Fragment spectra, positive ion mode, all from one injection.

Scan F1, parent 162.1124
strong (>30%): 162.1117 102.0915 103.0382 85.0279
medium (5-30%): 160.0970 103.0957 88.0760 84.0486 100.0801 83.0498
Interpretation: Ion formula C7H16NO3+; adduct and structure open. Estimated probability 1.00. Elutes at 0.3 min.
Peak formulas, by exact mass: 162.1117: precursor; 103.0382: C4H7O3+ loss of C3H9N; 102.0915: C5H12NO+ loss of C2H4O2; 88.0760: C4H10NO+ loss of C3H6O2; 85.0279: C4H5O2+ loss of C3H11NO; 83.0498: C5H7O+ loss of C2H9NO2

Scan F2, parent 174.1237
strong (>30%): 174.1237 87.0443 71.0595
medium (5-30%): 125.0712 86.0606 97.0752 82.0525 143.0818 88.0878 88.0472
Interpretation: Likely formula C7H15N3O2 ([M+H]+, ion C7H16N3O2+). Class: Carboxylic acids and derivatives. Estimated probability 0.99. Elutes at 0.3 min.
Peak formulas, by exact mass: 174.1237: precursor; 143.0818: C6H11N2O2+ loss of CH5N; 125.0712: C6H9N2O+ loss of CH7NO; 97.0752: C5H9N2+ loss of C2H7NO2; 88.0878: C3H10N3+ loss of C4H6O2; 87.0443: C4H7O2+ loss of C3H9N3; 86.0606: C4H8NO+ loss of C3H8N2O; 71.0595: C3H7N2+

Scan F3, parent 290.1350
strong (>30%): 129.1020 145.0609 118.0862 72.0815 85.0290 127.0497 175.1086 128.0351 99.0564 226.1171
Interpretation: Likely formula C11H19N3O6 ([M+H]+, ion C11H20N3O6+). Estimated probability 0.96. Elutes at 0.4 min.
Peak formulas, by exact mass: 175.1086: C7H15N2O3+; 145.0609: C5H9N2O3+; 129.1020: C6H13N2O+; 128.0351: C5H6NO3+; 127.0497: C5H7N2O2+; 118.0862: C5H12NO2+; 85.0290: C4H5O2+; 72.0815: C4H10N+
Possible structures for C11H19N3O6 [M+H]+ (probability): Asp-Gly-Val, CC(C)C(NC(=O)CNC(=O)C(N)CC(=O)O)C(=O)O: 10%; CC(C)C(NC(=O)CNC(=O)CC(N)C(=O)O)C(=O)O (in silico): 7%; none of these: 83%

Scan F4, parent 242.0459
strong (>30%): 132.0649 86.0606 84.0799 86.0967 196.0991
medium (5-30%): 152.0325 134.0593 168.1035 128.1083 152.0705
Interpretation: Likely formula C8H13NO4S ([M+Na]+, ion C8H13NNaO4S+). Class: Carboxylic acids and derivatives. This ion alone may not settle the call. Estimated probability 0.91. Elutes at 0.4 min.
Peak formulas, by exact mass: 152.0705: C8H10NO2+ loss of H3NaO2S; 152.0325: C5H7NNaO3+ loss of C3H6OS; 134.0593: C8H8NO+; 132.0649: C5H10NO3+; 86.0967: C5H12N+; 86.0606: C4H8NO+; 84.0799: C5H10N+

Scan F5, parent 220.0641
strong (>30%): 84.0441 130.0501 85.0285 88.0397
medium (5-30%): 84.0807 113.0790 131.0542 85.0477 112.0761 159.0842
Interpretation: Likely formula C8H13NO4S ([M+H]+, ion C8H14NO4S+). Estimated probability 0.95. Elutes at 0.5 min.
Peak formulas, by exact mass: 130.0501: C5H8NO3+ loss of C3H6OS; 112.0761: C6H10NO+; 88.0397: C3H6NO2+; 85.0285: C4H5O2+; 84.0807: C5H10N+; 84.0441: C4H6NO+

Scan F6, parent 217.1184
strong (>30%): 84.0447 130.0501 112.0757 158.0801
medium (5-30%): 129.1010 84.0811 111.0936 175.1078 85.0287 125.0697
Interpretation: Likely formula C9H16N2O4 ([M+H]+, ion C9H17N2O4+). Class: Carboxylic acids and derivatives. Estimated probability 0.99. Elutes at 0.5 min.
Peak formulas, by exact mass: 175.1078: C7H15N2O3+ loss of C2H2O; 130.0501: C5H8NO3+ loss of C4H9NO; 112.0757: C6H10NO+; 85.0287: C4H5O2+; 84.0811: C5H10N+; 84.0447: C4H6NO+
Possible structures for C9H16N2O4 [M+H]+ (probability): N-acetyltheanine, CCNC(=O)CCC(NC(C)=O)C(=O)O: 21%; none of these: 79%

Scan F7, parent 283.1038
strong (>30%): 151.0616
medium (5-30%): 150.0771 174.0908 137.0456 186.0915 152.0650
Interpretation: Likely formula C11H14N4O5 ([M+H]+, ion C11H15N4O5+). Estimated probability 0.96. Elutes at 0.5 min.
Peak formulas, by exact mass: 174.0908: C9H10N4+•; 151.0616: C6H7N4O+; 150.0771: C5H12NO4+; 137.0456: C5H5N4O+
Possible structures for C11H14N4O5 [M+H]+ (probability): 1-Methylinosine, Cn1cnc2c(ncn2C2OC(CO)C(O)C2O)c1=O: 6%; 6-O-methylinosine, COc1ncnc2c1ncn2C1OC(CO)C(O)C1O: 5%; none of these: 89%

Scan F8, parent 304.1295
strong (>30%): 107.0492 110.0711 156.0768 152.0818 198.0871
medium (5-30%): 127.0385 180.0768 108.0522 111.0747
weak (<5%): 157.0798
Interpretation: Likely formula C15H17N3O4 ([M+H]+, ion C15H18N3O4+). Estimated probability 0.91. Elutes at 0.5 min.
Peak formulas, by exact mass: 198.0871: C8H12N3O3+; 180.0768: C8H10N3O2+; 156.0768: C6H10N3O2+; 152.0818: C7H10N3O+; 127.0385: C6H7O3+; 110.0711: C5H8N3+; 107.0492: C7H7O+

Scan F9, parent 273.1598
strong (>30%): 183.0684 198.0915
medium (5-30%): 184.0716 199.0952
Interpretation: Likely formula C16H20N2O2 ([M+H]+, ion C16H21N2O2+). Estimated probability 0.97. Elutes at 0.6 min.
Peak formulas, by exact mass: 198.0915: C13H12NO+ loss of C3H9NO; 183.0684: C12H9NO+•
Possible structures for C16H20N2O2 [M+H]+ (probability): 4-[1-[2-(methylamino)ethoxy]-1-pyridin-2-ylethyl]phenol, CNCCOC(C)(c1ccc(O)cc1)c1ccccn1: 9%; CNCCOC(C)(c1cccc(O)c1)c1ccccn1 (in silico): 4%; none of these: 87%

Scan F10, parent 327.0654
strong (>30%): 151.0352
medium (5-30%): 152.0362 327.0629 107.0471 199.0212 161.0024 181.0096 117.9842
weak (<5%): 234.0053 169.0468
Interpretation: No annotation. Elutes at 0.8 min.

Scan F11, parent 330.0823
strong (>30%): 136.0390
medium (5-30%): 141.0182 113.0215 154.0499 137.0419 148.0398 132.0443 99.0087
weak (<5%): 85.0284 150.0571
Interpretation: Likely formula C13H15NO9 ([M+H]+, ion C13H16NO9+). Estimated probability 0.97. Elutes at 0.9 min.
Peak formulas, by exact mass: 154.0499: C7H8NO3+; 148.0398: C8H6NO2+; 141.0182: C6H5O4+; 136.0390: C7H6NO2+; 132.0443: C8H6NO+; 99.0087: C4H3O3+; 85.0284: C4H5O2+

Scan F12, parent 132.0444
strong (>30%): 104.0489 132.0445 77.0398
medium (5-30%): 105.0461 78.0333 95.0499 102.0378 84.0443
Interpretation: Ion formula C8H6NO+; adduct and structure open. Estimated probability 1.00. Elutes at 0.9 min.
Peak formulas, by exact mass: 132.0445: precursor; 104.0489: C7H6N+ loss of CO; 78.0333: C5H4N+ loss of C3H2O
Possible structures for C8H5NO [M+H]+ (probability): 4-cyanobenzaldehyde, N#Cc1ccc(C=O)cc1: 9%; indol-5-one, O=C1C=CC2=NC=CC2=C1: 4%; 3-methylidene-6-oxocyclohexa-1,4-diene-1-carbonitrile, C=C1C=CC(=O)C(C#N)=C1: 3%; none of these: 84%

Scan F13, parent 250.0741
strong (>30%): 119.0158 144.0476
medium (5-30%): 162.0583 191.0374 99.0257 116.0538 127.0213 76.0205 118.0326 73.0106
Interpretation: Likely formula C9H15NO5S ([M+H]+, ion C9H16NO5S+). Class: Carboxylic acids and derivatives. Estimated probability 0.99. Elutes at 1.3 min.
Peak formulas, by exact mass: 191.0374: C7H11O4S+ loss of C2H5NO; 162.0583: C6H12NO2S+ loss of C3H4O3; 144.0476: C6H10NOS+; 127.0213: C6H7OS+; 119.0158: C4H7O2S+; 118.0326: C4H8NOS+; 116.0538: C5H10NS+; 99.0257: C5H7S+; 73.0106: C3H5S+
Possible structures for C9H15NO5S [M+H]+ (probability): CC(=O)NC(CSCC(C)C(=O)O)C(=O)O: 26%; 2-(2-acetamido-2-carboxyethyl)sulfanylbutanoic acid, CCC(SCC(NC(C)=O)C(=O)O)C(=O)O: 3%; CC(=O)NC(CSCCCC(=O)O)C(=O)O (in silico): 3%; none of these: 68%

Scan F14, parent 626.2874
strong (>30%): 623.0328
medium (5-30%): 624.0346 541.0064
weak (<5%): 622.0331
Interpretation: Unassigned. Elutes at 1.4 min.

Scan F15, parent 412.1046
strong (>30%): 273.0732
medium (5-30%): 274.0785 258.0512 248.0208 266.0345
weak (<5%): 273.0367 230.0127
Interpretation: Ion formula C16H23NNaO8S+; adduct and structure open. This ion alone may not settle the call. Estimated probability 0.97. Elutes at 1.5 min.
Peak formulas, by exact mass: 273.0732: C13H14NaO5+; 248.0208: C6H11NNaO6S+; 230.0127: C8H8NO5S+

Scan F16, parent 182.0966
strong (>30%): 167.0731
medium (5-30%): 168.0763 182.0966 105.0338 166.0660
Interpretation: Likely formula C13H11N ([M+H]+, ion C13H12N+). Estimated probability 0.99. Elutes at 1.6 min.
Peak formulas, by exact mass: 182.0966: precursor; 167.0731: C12H9N+•; 166.0660: C12H8N+ loss of CH4

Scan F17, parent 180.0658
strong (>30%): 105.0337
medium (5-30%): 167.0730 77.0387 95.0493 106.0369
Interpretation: Ion formula C9H10NO3+; adduct and structure open. Estimated probability 1.00. Elutes at 1.6 min.
Peak formulas, by exact mass: 105.0337: C7H5O+ loss of C2H5NO2; 95.0493: C6H7O+ loss of C3H3NO2; 77.0387: C6H5+

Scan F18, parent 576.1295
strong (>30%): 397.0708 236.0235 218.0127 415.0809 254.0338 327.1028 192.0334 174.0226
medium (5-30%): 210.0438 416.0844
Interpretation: No annotation. Elutes at 1.7 min.

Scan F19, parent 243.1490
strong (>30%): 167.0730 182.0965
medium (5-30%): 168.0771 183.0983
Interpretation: Ion formula C15H19N2O+; adduct and structure open. Estimated probability 0.98. Elutes at 1.7 min.
Peak formulas, by exact mass: 182.0965: C13H12N+ loss of C2H7NO; 167.0730: C12H9N+•
Possible structures for C15H18N2O [M+H]+ (probability): 2-(1-phenyl-1-pyridin-2-ylethoxy)ethanamine, CC(OCCN)(c1ccccc1)c1ccccn1: 16%; C[N+](C)([O-])CC(c1ccccc1)c1ccccn1 (in silico): 3%; none of these: 81%

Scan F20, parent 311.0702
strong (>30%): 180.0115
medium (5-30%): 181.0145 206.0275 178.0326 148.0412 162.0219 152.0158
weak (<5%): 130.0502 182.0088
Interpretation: Likely formula C13H14N2O5S ([M+H]+, ion C13H15N2O5S+). Class: Carboxylic acids and derivatives. Estimated probability 0.98. Elutes at 1.9 min.
Peak formulas, by exact mass: 206.0275: C10H8NO2S+; 182.0088: C7H4NO5+; 180.0115: C8H6NO2S+; 178.0326: C9H8NOS+; 162.0219: C5H8NO3S+; 152.0158: C7H6NOS+; 130.0502: C5H8NO3+

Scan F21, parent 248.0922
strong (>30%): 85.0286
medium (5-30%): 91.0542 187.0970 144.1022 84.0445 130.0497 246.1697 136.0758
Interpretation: Ion formula C13H14NO4+; adduct and structure open. Estimated probability 0.98. Elutes at 2.0 min.
Peak formulas, by exact mass: 136.0758: C8H10NO+; 130.0497: C5H8NO3+; 91.0542: C7H7+; 85.0286: C4H5O2+; 84.0445: C4H6NO+

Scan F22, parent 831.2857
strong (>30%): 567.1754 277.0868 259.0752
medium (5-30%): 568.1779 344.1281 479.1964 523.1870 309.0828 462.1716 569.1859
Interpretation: Unknown. Elutes at 2.0 min.

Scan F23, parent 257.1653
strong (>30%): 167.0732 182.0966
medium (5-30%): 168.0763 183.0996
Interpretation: Likely formula C16H20N2O ([M+H]+, ion C16H21N2O+). Estimated probability 0.99. Elutes at 2.1 min.
Peak formulas, by exact mass: 182.0966: C13H12N+ loss of C3H9NO; 167.0732: C12H9N+•
Possible structures for C16H20N2O [M+H]+ (probability): N-methyl-2-(1-phenyl-1-pyridin-2-ylethoxy)ethanamine, CNCCOC(C)(c1ccccc1)c1ccccn1: 24%; none of these: 76%

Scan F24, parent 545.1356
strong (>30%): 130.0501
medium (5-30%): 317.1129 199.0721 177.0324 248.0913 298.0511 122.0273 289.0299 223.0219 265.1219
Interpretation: Likely formula C21H28N4O9S2 ([M+H]+, ion C21H29N4O9S2+). Estimated probability 0.97. Elutes at 2.2 min.
Peak formulas, by exact mass: 289.0299: C9H9N2O9+; 248.0913: C13H14NO4+; 199.0721: C8H11N2O4+; 177.0324: C5H9N2O3S+; 130.0501: C5H8NO3+; 122.0273: C3H8NO2S+
Possible structures for C21H28N4O9S2 [M+H]+ (probability): NC(CSSCC(NC(=O)CCC(NC(=O)Cc1ccccc1)C(=O)O)C(=O)NCC(=O)O)C(=O)O (in silico): 20%; none of these: 80%

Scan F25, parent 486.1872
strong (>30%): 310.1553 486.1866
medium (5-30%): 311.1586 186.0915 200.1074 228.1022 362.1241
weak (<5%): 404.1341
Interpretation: Likely formula C24H27N3O8 ([M+H]+, ion C24H28N3O8+). Class: Indoles and derivatives. Estimated probability 0.91. Elutes at 2.4 min.
Peak formulas, by exact mass: 486.1866: precursor; 404.1341: C20H22NO8+ loss of C4H6N2; 362.1241: C18H20NO7+; 310.1553: C18H20N3O2+; 228.1022: C14H14NO2+; 200.1074: C13H14NO+; 186.0915: C12H12NO+
Possible structures for C24H27N3O8 [M+H]+ (probability): Cc1nccn1CC1CCc2c(c3cccc(OC4OC(C(=O)O)C(O)C(O)C4O)c3n2C)C1=O: 57%; none of these: 43%

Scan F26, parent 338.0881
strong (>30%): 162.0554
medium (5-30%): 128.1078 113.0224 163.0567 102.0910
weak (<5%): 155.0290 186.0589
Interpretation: Likely formula C15H15NO8 ([M+H]+, ion C15H16NO8+). Class: Organooxygen compounds. Estimated probability 0.96. Elutes at 2.4 min.
Peak formulas, by exact mass: 162.0554: C9H8NO2+; 113.0224: C5H5O3+
Possible structures for C15H15NO8 [M+H]+ (probability): O=C(O)C1OC(Oc2cnc3c(O)cccc3c2)C(O)C(O)C1O: 10%; none of these: 90%

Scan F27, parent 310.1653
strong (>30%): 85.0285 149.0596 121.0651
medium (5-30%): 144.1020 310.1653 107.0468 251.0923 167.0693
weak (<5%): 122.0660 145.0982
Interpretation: Ion formula C16H24NO5+; adduct and structure open. Estimated probability 0.94. Elutes at 2.5 min.
Peak formulas, by exact mass: 310.1653: precursor; 251.0923: C13H15O5+ loss of C3H9N; 149.0596: C9H9O2+; 144.1020: C7H14NO2+; 121.0651: C8H9O+; 85.0285: C4H5O2+

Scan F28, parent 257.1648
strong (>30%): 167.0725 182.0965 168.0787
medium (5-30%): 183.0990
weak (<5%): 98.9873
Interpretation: Likely formula C16H20N2O ([M+H]+, ion C16H21N2O+). Estimated probability 0.99. Elutes at 2.6 min.
Peak formulas, by exact mass: 182.0965: C13H12N+ loss of C3H9NO; 167.0725: C12H9N+•
Possible structures for C16H20N2O [M+H]+ (probability): N-methyl-2-(1-phenyl-1-pyridin-2-ylethoxy)ethanamine, CNCCOC(C)(c1ccccc1)c1ccccn1: 24%; none of these: 76%

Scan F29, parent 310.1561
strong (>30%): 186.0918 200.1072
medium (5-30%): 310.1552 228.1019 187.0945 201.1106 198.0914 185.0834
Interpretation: Likely formula C18H19N3O2 ([M+H]+, ion C18H20N3O2+). Estimated probability 0.92. Elutes at 2.7 min.
Peak formulas, by exact mass: 310.1552: precursor; 228.1019: C14H14NO2+ loss of C4H6N2; 200.1072: C13H14NO+; 198.0914: C13H12NO+; 186.0918: C12H12NO+
Possible structures for C18H19N3O2 [M+H]+ (probability): Cc1nccn1CC1CCc2c(c3cccc(O)c3n2C)C1=O: 27%; Cc1nccn1CC1CCc2c(c3ccc(O)cc3n2C)C1=O: 13%; Cc1nccn1CC1CCc2c(c3cc(O)ccc3n2C)C1=O: 10%; none of these: 50%

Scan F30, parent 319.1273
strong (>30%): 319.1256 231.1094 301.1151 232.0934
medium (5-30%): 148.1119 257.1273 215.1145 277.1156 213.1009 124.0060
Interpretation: Likely formula C14H20N2O5 ([M+Na]+, ion C14H20N2NaO5+). Estimated probability 0.91. Elutes at 2.8 min.
Peak formulas, by exact mass: 319.1256: precursor; 301.1151: C14H18N2NaO4+ loss of H2O; 277.1156: C12H18N2NaO4+ loss of C2H2O; 213.1009: C11H14N2NaO+; 148.1119: C10H14N+
Possible structures for C14H20N2O5 [M+Na]+ (probability): CC(=O)NC(CCCCn1c(C=O)ccc1CO)C(=O)O (in silico): 20%; CC=CC1CC(C(=O)O)N2C(=O)CC(O)C(NC(C)=O)C12: 7%; none of these: 73%

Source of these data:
Organism: Homo sapiens
Mass spectrometer: maXis
Method: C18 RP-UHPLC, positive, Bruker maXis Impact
Material: urine
Clinical group: pregnant
Treatment: before probiotic supplement
Dataset: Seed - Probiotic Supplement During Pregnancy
